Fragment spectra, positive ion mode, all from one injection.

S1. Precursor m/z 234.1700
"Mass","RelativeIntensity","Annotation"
"55.055","6","C4H7+"
"59.049","1","C3H7O+"
"70.065","2","C4H8N+"
"83.049","5","C5H7O+"
"86.096","3","C5H12N+"
"95.060","2",""
"98.096","14","C6H12N+"
"101.060","14","C5H9O2+"
"102.063","1",""
"111.044","5","C6H7O2+"
"112.112","1","C7H14N+"
"116.107","17","C6H14NO+"
"134.118","8","C6H16NO2+"
"135.121","2",""
"140.071","1",""
"140.107","3","C8H14NO+"
"153.055","1",""
"158.117","1","C8H16NO2+"
"162.103","3",""
"164.070","2",""
"172.097","2","C8H14NO3+"
"174.092","2",""
"193.930","1",""
"216.087","2",""
"216.123","2",""
"216.159","28","C11H22NO3+"
"217.163","4",""
"234.170","100","precursor"
Assignment: Likely formula C11H23NO4 ([M+H]+, ion C11H24NO4+). tR 0.4 min.
Candidates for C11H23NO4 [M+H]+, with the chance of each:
- CC(O)CN(CCCCC(=O)O)CC(C)O (in silico): 0.11
- other: 0.89

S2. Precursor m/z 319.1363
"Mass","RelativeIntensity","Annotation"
"141.053","1","C5H10NaO3+"
"171.063","8","C6H12NaO4+"
"172.066","1",""
"201.074","11","C7H14NaO5+"
"202.077","1",""
"319.136","100","precursor"
Assignment: The ion is C12H24NaO8+. tR 0.4 min.

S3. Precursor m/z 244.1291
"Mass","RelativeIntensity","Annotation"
"70.065","8","C4H8N+"
"71.049","3","C4H7O+"
"81.034","3","C5H5O+"
"84.081","4","C5H10N+"
"86.060","3","C4H8NO+"
"87.044","9","C4H7O2+"
"91.890","4",""
"99.044","3","C5H7O2+"
"100.076","5","C5H10NO+"
"101.060","4","C5H9O2+"
"123.044","4","C7H7O2+"
"123.080","3","C8H11O+"
"126.092","28","C7H12NO+"
"128.082","3","C5H10N3O+"
"139.075","4","C8H11O2+"
"146.093","15","C5H12N3O2+"
"151.087","3","C8H11N2O+"
"152.071","4","C8H10NO2+"
"158.092","10","C6H12N3O2+"
"163.075","3",""
"167.070","3","C9H11O3+"
"175.119","3",""
"197.103","4",""
"198.124","5","C9H16N3O2+"
"225.123","4",""
"226.107","5",""
"226.118","7","C10H16N3O3+"
"244.129","100","precursor"
Assignment: Likely formula C10H17N3O4 ([M+H]+, ion C10H18N3O4+). tR 0.5 min.

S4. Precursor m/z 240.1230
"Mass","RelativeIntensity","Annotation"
"55.055","10","C4H7+"
"58.065","4","C3H8N+"
"70.065","13","C4H8N+"
"73.029","4","C3H5O2+"
"82.065","4","C5H8N+"
"83.049","7","C5H7O+"
"89.060","9","C4H9O2+"
"101.060","21","C5H9O2+"
"108.044","24","C6H6NO+"
"122.060","35","C7H8NO+"
"122.097","5","C8H12N+"
"140.071","16","C7H10NO2+"
"146.060","5","C9H8NO+"
"153.066","4",""
"177.102","8",""
"178.098","5",""
"180.102","9","C10H14NO2+"
"195.123","11",""
"205.098","8",""
"209.092","6",""
"221.129","6",""
"222.076","7",""
"222.113","18","C12H16NO3+"
"223.108","12",""
"223.144","10",""
"224.091","8","C11H14NO4+"
"224.102","7",""
"240.123","100","precursor"
Assignment: The ion is C12H18NO4+. tR 0.5 min.

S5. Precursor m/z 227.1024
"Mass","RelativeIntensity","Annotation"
"70.065","100","C4H8N+"
"84.044","25","C4H6NO+"
"90.977","44",""
"100.076","4","C5H10NO+"
"109.076","7","C6H9N2+"
"113.964","4",""
"116.071","7","C5H10NO2+"
"126.055","5","C6H8NO2+"
"136.076","5","C8H10NO+"
"140.071","4","C7H10NO2+"
"149.071","5","C8H9N2O+"
"151.087","6","C8H11N2O+"
"163.087","6","C9H11N2O+"
"163.940","10",""
"167.082","7","C8H11N2O2+"
"168.066","4",""
"180.102","4",""
"181.097","49","C9H13N2O2+"
"181.951","4",""
"182.082","7","C9H12NO3+"
"182.101","6",""
"192.102","6",""
"208.097","7",""
"209.092","61","C10H13N2O3+"
"209.129","10",""
"210.096","9",""
"210.113","8",""
"227.102","38","precursor"
Assignment: Likely formula C10H14N2O4 ([M+H]+, ion C10H15N2O4+). tR 0.5 min.
Candidates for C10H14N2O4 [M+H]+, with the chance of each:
- Cyclo(Pro-Glu), O=C(O)CCC1NC(=O)C2CCCN2C1=O: 0.18
- other: 0.82

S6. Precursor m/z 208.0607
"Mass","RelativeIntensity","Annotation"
"84.960","4",""
"87.044","1",""
"125.986","1",""
"143.997","1",""
"148.039","1",""
"162.055","100","C9H8NO2+"
"163.058","12",""
"181.097","1",""
"184.970","3",""
"190.050","6","C10H8NO3+"
"190.123","2",""
"191.118","4",""
"203.939","2",""
"208.061","2","precursor"
Assignment: Likely formula C10H9NO4 ([M+H]+, ion C10H10NO4+). tR 0.7 min.

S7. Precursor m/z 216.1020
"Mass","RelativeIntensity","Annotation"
"70.065","5","C4H8N+"
"80.948","16",""
"86.945","4",""
"93.070","4","C7H9+"
"96.044","31","C5H6NO+"
"107.079","4",""
"109.028","5","C6H5O2+"
"121.065","100","C8H9O+"
"122.068","12",""
"125.024","12",""
"128.951","4",""
"133.898","5",""
"138.091","7",""
"155.092","5",""
"171.033","4",""
"176.973","6",""
"180.102","6",""
"192.978","7",""
"194.944","9",""
"198.113","14",""
"216.102","34","precursor"
Assignment: The ion is C13H14NO2+. tR 0.8 min.

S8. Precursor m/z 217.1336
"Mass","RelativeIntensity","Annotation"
"53.919","2",""
"62.094","2",""
"69.088","2",""
"80.948","12",""
"82.945","5",""
"90.906","2",""
"90.977","4",""
"91.889","4",""
"95.085","2",""
"100.076","6","C5H10NO+"
"121.065","3","C8H9O+"
"128.951","3",""
"145.946","2",""
"159.080","3","C11H11O+"
"171.068","5",""
"172.133","3",""
"173.207","2",""
"174.092","14","C11H12NO+"
"176.107","12","C11H14NO+"
"176.972","6",""
"186.092","55","C12H12NO+"
"187.095","7",""
"188.107","61","C12H14NO+"
"189.111","9",""
"189.957","3",""
"194.944","5",""
"217.133","100","precursor"
Assignment: Likely formula C13H16N2O ([M+H]+, ion C13H17N2O+). tR 1.0 min.
Candidates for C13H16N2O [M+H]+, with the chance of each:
- CC1c2c(O)ccc3[nH]cc(c23)CCN1C: 0.33
- COc1ccc2[nH]cc3c2c1CN(C)CC3 (in silico): 0.04
- other: 0.63

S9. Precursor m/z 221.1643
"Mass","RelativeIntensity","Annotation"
"50.912","3",""
"52.022","3",""
"58.066","7","C3H8N+"
"83.875","4",""
"84.944","4",""
"86.096","94","C5H12N+"
"87.100","4",""
"90.977","64",""
"91.054","12","C7H7+"
"99.053","4",""
"102.091","10","C5H12NO+"
"103.123","4","C5H15N2+"
"107.929","4",""
"120.081","8","C8H10N+"
"123.117","5","C9H15+"
"136.076","6","C8H10NO+"
"139.964","5",""
"148.950","3",""
"163.039","4",""
"163.123","66","C10H15N2+"
"164.126","5",""
"204.139","36","C13H18NO+"
"205.144","5",""
"221.165","100","precursor"
Assignment: Likely formula C13H20N2O ([M+H]+, ion C13H21N2O+). Likely class: Benzene and substituted derivatives. tR 1.8 min.
Candidates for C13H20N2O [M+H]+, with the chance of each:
- N-(5-aminopentyl)-2-phenylacetamide, NCCCCCNC(=O)Cc1ccccc1 (in silico): 0.20
- other: 0.80

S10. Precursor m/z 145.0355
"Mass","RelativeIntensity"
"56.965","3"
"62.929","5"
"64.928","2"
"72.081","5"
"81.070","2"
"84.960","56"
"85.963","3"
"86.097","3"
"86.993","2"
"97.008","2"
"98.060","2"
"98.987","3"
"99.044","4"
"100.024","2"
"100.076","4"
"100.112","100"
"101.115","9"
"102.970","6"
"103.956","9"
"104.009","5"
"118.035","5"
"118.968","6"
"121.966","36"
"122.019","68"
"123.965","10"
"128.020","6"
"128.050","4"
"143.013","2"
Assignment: Not annotated. tR 2.2 min.

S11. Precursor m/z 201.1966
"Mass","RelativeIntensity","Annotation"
"69.070","3","C5H9+"
"71.086","9","C5H11+"
"86.096","100","C5H12N+"
"87.100","7",""
"99.080","10","C6H11O+"
"103.123","8","C5H15N2+"
"113.964","1",""
"115.979","5",""
"116.107","2","C6H14NO+"
"116.975","2",""
"128.107","4","C7H14NO+"
"128.144","3",""
"131.974","11",""
"132.970","4",""
"133.990","1",""
"149.985","4",""
"150.980","1",""
"155.975","1",""
"159.969","5",""
"160.965","2",""
"177.957","1",""
"177.980","2",""
"178.976","1",""
"184.170","40","C11H22NO+"
"185.173","6",""
"201.197","71","precursor"
Assignment: C11H24N2O, [M+H]+: C(CC)CCC(=O)NCCCCCN or an isomer (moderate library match). tR 2.2 min.

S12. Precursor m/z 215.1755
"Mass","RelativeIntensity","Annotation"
"65.887","3",""
"71.050","3","C4H7O+"
"80.948","21",""
"84.927","3",""
"84.960","3",""
"86.097","35","C5H12N+"
"90.977","7",""
"95.086","4",""
"97.013","3",""
"99.044","5",""
"111.081","3",""
"121.101","5",""
"123.081","4",""
"128.107","48","C7H14NO+"
"129.111","6",""
"139.076","3",""
"142.087","6",""
"145.134","100","C7H17N2O+"
"146.137","8",""
"156.102","3",""
"156.139","11","C9H18NO+"
"168.166","3",""
"169.085","4",""
"170.081","3",""
"173.165","14","C9H21N2O+"
"192.978","5",""
"210.051","3",""
"215.175","24","precursor"
Assignment: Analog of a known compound (CCC(=O)NCCCCCNC(C)=O); mass difference +14.0157, +CH2. (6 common, 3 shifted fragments) Ion C11H23N2O2+, neutral C11H22N2O2. The scaffold is a hypothesis. tR 2.3 min.

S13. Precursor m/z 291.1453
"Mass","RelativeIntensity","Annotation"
"56.050","2",""
"61.077","2",""
"70.065","100","C4H8N+"
"71.069","4",""
"75.011","2",""
"90.977","3",""
"98.096","6","C6H12N+"
"100.112","3",""
"110.963","2",""
"112.087","56","C5H10N3+"
"130.086","3",""
"139.039","3",""
"139.154","2",""
"149.108","3",""
"180.102","8","C10H14NO2+"
"219.112","3",""
"291.146","14","precursor"
Assignment: Formula only (level 4): C14H18N4O3, [M+H]+. tR 2.3 min.

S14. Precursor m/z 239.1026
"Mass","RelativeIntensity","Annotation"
"50.031","3",""
"55.055","5","C4H7+"
"83.049","6","C5H7O+"
"84.081","4",""
"84.960","6",""
"89.060","16","C4H9O2+"
"91.889","6",""
"94.084","4",""
"101.060","14","C5H9O2+"
"122.024","7","C6H4NO2+"
"128.014","4",""
"167.169","4",""
"181.084","7",""
"193.876","5",""
"194.118","8",""
"221.129","4",""
"222.076","100","C11H12NO4+"
"223.080","6",""
Assignment: The ion is C11H15N2O4+. tR 2.3 min.

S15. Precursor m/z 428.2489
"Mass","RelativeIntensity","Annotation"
"69.034","25","C4H5O+"
"83.049","16","C5H7O+"
"87.044","52","C4H7O2+"
"89.060","100","C4H9O2+"
"99.044","38","C5H7O2+"
"107.070","6","C4H11O3+"
"111.044","49","C6H7O2+"
"125.060","11","C7H9O2+"
"131.070","18","C6H11O3+"
"133.086","44","C6H13O3+"
"134.089","5",""
"137.060","11","C8H9O2+"
"151.097","6","C6H15O4+"
"155.070","25","C8H11O3+"
"173.081","7","C8H13O4+"
"175.096","6","C8H15O4+"
"177.113","5","C8H17O4+"
"209.824","5",""
"243.122","6",""
"261.133","8",""
"305.160","8",""
"323.170","10","C14H27O8+"
"344.058","5",""
"358.046","5",""
"367.196","6","C16H31O9+"
"389.723","5",""
"411.223","68","C18H35O10+"
"412.225","15",""
Assignment: Likely formula C18H34O10 ([M+NH4]+, ion C18H38NO10+). tR 2.4 min.

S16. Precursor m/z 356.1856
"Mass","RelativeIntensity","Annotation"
"58.066","23","C3H8N+"
"70.065","5","C4H8N+"
"72.081","47","C4H10N+"
"73.084","2",""
"88.076","4","C4H10NO+"
"90.977","17",""
"91.889","2",""
"98.096","3","C6H12N+"
"108.053","2",""
"133.086","3",""
"144.102","2","C7H14NO2+"
"152.833","2",""
"169.801","2",""
"197.112","2",""
"214.108","4","C10H16NO4+"
"220.935","6",""
"232.117","5",""
"279.101","6","C18H15O3+"
"280.109","7","C18H16O3+•"
"288.922","5",""
"296.104","5",""
"311.127","4","C19H19O4+"
"340.158","4",""
"356.186","100","precursor"
Assignment: The ion is C21H26NO4+. tR 2.5 min.

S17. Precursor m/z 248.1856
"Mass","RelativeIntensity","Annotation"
"81.070","9","C6H9+"
"85.065","4","C5H9O+"
"93.070","4","C7H9+"
"95.086","4","C7H11+"
"97.065","6","C6H9O+"
"99.956","4",""
"107.050","4",""
"107.085","5","C8H11+"
"113.060","4",""
"124.087","28",""
"125.090","5",""
"133.101","10","C10H13+"
"135.117","100","C10H15+"
"136.121","12",""
"139.003","6",""
"148.112","6",""
"149.133","11","C11H17+"
"152.163","4",""
"157.013","5",""
"157.050","19",""
"167.143","7","C11H19O+"
"177.127","19","C12H17O+"
"195.138","26","C12H19O2+"
"208.944","6",""
"213.149","12","C12H21O3+"
"222.976","4",""
"224.928","13",""
"226.923","6",""
Assignment: Likely formula C12H22O4 ([M+NH4]+, ion C12H26NO4+). tR 2.6 min.

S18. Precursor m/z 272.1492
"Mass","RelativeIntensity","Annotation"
"81.070","12","C6H9+"
"84.081","7","C5H10N+"
"84.960","12",""
"86.097","8","C5H12N+"
"90.977","45",""
"110.060","16","C6H8NO+"
"111.044","15","C6H7O2+"
"124.076","26","C7H10NO+"
"130.123","23","C7H16NO+"
"133.101","9","C10H13+"
"138.055","19","C7H8NO2+"
"152.071","67","C8H10NO2+"
"162.055","11",""
"167.107","9","C10H15O2+"
"170.081","13","C8H12NO3+"
"180.066","84",""
"181.069","11",""
"192.911","8",""
"198.076","19","C9H12NO4+"
"208.097","34","C11H14NO3+"
"217.951","7",""
"220.906","8",""
"226.107","100","C11H16NO4+"
"226.155","10",""
"227.111","8",""
"229.191","8",""
"238.247","7",""
"248.901","16",""
Assignment: Likely formula C13H21NO5 ([M+H]+, ion C13H22NO5+). tR 2.7 min.

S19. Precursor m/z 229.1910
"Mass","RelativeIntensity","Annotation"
"55.055","3",""
"57.070","4",""
"81.070","3",""
"83.086","6","C6H11+"
"85.065","4","C5H9O+"
"86.096","39","C5H12N+"
"101.060","8","C5H9O2+"
"109.065","3",""
"113.060","5","C6H9O2+"
"119.086","4",""
"123.081","3",""
"126.092","13","C7H12NO+"
"128.107","38","C7H14NO+"
"129.110","4",""
"135.117","4","C10H15+"
"145.134","100","C7H17N2O+"
"146.137","6",""
"147.117","10","C11H15+"
"151.112","11","C10H15O+"
"152.107","3",""
"155.070","4",""
"166.123","5","C10H16NO+"
"170.154","8","C10H20NO+"
"187.181","7","C10H23N2O+"
"193.123","5",""
"194.118","24",""
"212.129","9",""
"229.191","27","precursor"
Assignment: Likely formula C12H24N2O2 ([M+H]+, ion C12H25N2O2+). tR 2.7 min.
Candidates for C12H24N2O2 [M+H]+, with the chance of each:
- CCCCC(=O)NCCCCCNC(C)=O (in silico): 0.07
- CC(=O)NCCCCCNC(=O)CC(C)C (in silico): 0.05
- other: 0.88

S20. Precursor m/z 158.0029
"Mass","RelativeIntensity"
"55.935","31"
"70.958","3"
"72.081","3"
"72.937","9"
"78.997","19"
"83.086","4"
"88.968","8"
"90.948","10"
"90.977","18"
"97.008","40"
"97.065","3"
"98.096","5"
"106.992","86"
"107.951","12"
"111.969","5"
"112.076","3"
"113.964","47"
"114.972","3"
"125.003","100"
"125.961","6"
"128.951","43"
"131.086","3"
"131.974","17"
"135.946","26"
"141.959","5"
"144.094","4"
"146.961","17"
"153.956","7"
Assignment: Unknown. tR 2.8 min.

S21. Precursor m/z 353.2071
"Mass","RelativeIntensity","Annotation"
"83.086","3",""
"97.065","9","C6H9O+"
"108.044","7","C6H6NO+"
"122.060","11","C7H8NO+"
"124.076","8","C7H10NO+"
"126.092","10","C7H12NO+"
"138.092","24","C8H12NO+"
"139.095","3",""
"140.107","11","C8H14NO+"
"150.055","33","C8H8NO2+"
"151.059","3",""
"152.071","46","C8H10NO2+"
"153.074","3",""
"156.102","5","C8H14NO2+"
"164.070","14","C9H10NO2+"
"182.082","12","C9H12NO3+"
"196.097","3",""
"198.113","7","C10H16NO3+"
"216.102","4",""
"228.123","6","C11H18NO4+"
"244.133","3",""
"272.128","12","C16H18NO3+"
"289.155","100","C16H21N2O3+"
"290.139","8","C16H20NO4+"
"290.158","19",""
"307.165","43","C16H23N2O4+"
"308.170","7",""
"353.208","8","precursor"
Assignment: Tentative composition C18H29N2O5+. tR 3.0 min.

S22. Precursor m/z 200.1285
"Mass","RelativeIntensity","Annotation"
"55.055","12","C4H7+"
"69.034","2",""
"81.070","1",""
"83.049","2",""
"83.086","23","C6H11+"
"84.089","2",""
"98.096","3",""
"126.092","100","C7H12NO+"
"127.095","8",""
"128.951","2",""
"131.975","1",""
"172.097","1",""
"200.128","26","precursor"
Assignment: Likely formula C10H17NO3 ([M+H]+, ion C10H18NO3+). tR 3.3 min.

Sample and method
Organism: Homo sapiens
MS platform: Q Exactive
Clinical group: schizophrenia
Material: stool
Method: positive mode, Q Exactive
Title: Schizophrenia and aging study
Accession: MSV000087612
